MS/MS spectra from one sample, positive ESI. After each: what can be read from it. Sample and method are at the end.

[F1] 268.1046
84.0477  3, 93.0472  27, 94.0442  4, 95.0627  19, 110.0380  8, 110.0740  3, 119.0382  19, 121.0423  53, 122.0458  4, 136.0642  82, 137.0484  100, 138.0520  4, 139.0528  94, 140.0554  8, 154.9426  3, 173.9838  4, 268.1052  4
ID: C10H14N5O4+; most likely C10H13N5O4 as [M+H]+. No structure assigned. Class: Purine nucleosides. (p = 0.96). Elutes at 0.4 min.
Structure candidates for C10H13N5O4 [M+H]+, most likely first: Adenosine, Nc1ncnc2c1ncn2C1OC(CO)C(O)C1O: 21%; other: 79%

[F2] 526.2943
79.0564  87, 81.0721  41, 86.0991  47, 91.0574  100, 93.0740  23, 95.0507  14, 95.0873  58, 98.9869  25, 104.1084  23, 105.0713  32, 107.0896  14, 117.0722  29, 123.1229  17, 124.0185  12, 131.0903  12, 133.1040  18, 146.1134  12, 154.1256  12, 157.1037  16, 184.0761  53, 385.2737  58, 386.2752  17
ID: Precursor ion composition C27H45NO7P+; no structure assigned. Elutes at 2.7 min.
Peaks: 385.2737 C25H37O3+; 184.0761 C12H10NO+; 105.0713 C8H9+; 104.1084 C5H14NO+; 95.0507 C6H7O+

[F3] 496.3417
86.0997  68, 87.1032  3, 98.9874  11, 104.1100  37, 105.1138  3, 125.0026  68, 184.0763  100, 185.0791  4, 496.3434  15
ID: C24H51NO7P, seen as [M]+: LPC 16:0. The spectrum gives chain length, not branching or attachment site. Compound class: lysophosphatidylcholine. Elutes at 2.8 min.
Peaks: 496.3434 precursor; 184.0763 C12H10NO+

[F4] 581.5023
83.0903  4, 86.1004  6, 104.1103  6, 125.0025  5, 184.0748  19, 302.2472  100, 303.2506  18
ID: The ion is C36H66N2NaO2+. (p = 0.98). Elutes at 3.2 min.

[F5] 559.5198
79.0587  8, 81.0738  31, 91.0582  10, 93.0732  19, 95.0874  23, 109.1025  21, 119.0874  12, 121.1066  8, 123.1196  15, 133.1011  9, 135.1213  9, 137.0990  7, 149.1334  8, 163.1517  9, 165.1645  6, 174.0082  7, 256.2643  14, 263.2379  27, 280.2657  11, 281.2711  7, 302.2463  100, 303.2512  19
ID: The ion is C36H67N2O2+. This ion alone may not settle the call. (p = 0.95). Elutes at 3.3 min.
Peaks: 302.2463 C20H32NO+; 280.2657 C18H34NO+; 263.2379 C18H31O+; 256.2643 C16H34NO+; 165.1645 C12H21+; 149.1334 C11H17+; 133.1011 C10H13+; 109.1025 C8H13+

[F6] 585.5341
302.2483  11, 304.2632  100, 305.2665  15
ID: The ion is C36H70N2NaO2+. (p = 0.94). Elutes at 3.4 min.

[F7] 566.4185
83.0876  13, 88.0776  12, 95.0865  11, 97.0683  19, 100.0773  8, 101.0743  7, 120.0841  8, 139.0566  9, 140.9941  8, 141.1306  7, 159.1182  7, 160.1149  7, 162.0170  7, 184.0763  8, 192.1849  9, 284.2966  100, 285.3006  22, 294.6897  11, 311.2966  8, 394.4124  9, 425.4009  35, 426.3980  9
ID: Level 4: C29H61NO7P+. Elutes at 3.9 min.
Peaks: 426.3980 C26H52NO3+; 425.4009 C27H53O3+; 311.2966 C20H39O2+; 284.2966 C18H38NO+; 184.0763 C12H10NO+; 162.0170 CH9NO6P+; 159.1182 C12H15+; 140.9941 C2H6O5P+; 100.0773 C5H10NO+; 95.0865 C7H11+

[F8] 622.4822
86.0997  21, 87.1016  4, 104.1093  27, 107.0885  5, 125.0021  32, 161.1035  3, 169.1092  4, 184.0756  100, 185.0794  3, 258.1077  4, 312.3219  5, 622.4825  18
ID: [M+H]+ of PC O-25:0, C33H68NO7P. (p = 0.93). Elutes at 4.3 min.
Peaks: 622.4825 precursor; 184.0756 C12H10NO+

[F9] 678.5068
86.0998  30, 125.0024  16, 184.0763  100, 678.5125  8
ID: C36H73NO8P+; most likely C36H72NO8P as [M+H]+. No structure assigned. Class: Glycerophospholipids. (p = 0.97). Elutes at 4.6 min.
Peaks: 678.5125 precursor; 184.0763 C12H10NO+

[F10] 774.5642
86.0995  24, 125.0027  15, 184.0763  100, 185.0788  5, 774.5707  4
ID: The ion is C42H81NO9P+. Class: Glycerophospholipids. (p = 0.95). Elutes at 4.7 min.
Peaks: 774.5707 precursor; 184.0763 C12H10NO+

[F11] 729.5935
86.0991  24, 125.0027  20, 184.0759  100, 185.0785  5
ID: SM 36:2;O2, C41H81N2O6P, [M+H]+; sphingomyelin by its class-specific fragments. Only the total of carbons and double bonds is known. Elutes at 4.8 min.
Peaks: 184.0759 C12H10NO+

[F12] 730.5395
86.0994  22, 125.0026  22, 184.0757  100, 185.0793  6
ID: phosphatidylcholine; PC 32:2; C40H76NO8P; [M+H]+. Only the total of carbons and double bonds is known. Elutes at 4.8 min.
Peaks: 184.0757 C12H10NO+

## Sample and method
Species: Mus musculus
Acquired on: maXis
Run details: material: ear tissue
Project: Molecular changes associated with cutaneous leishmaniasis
